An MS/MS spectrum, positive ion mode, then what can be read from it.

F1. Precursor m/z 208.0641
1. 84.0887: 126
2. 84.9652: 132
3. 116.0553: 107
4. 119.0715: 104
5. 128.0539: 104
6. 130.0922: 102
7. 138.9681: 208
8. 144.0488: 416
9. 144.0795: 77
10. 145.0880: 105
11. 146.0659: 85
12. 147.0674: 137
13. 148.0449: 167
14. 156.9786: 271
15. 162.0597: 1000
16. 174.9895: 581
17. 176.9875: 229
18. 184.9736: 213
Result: Likely formula C7H13NO4S ([M+H]+, ion C7H14NO4S+). Confidence 0.96. tR 1.4 min.
Assigned peaks: 119.0715 = C5H11O3+ loss of C2H3NOS | 128.0539 = C6H10NS+ loss of CH4O4 | 144.0488 = C6H10NOS+ loss of CH2O2 + H2O | 145.0880 = C7H13O3+ loss of HNOS | 147.0674 = C6H11O4+ loss of CH3NS | 148.0449 = C5H10NO2S+ loss of C2H4O2 | 162.0597 = C6H12NO2S+ loss of CH2O2

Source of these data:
Species: Mus musculus
Instrument: impact
Run details: latitude and longitude as deposited: 32.84 N, 117.26 W; treatment: uninfected control; extract: 50% methanol; material: feces; time: day 0 post-infection; method: LC-MS C18 positive ESI, maXis Impact; health: healthy; infection phase: pre
Tags: Chagas, fecal, Trypanosoma cruzi
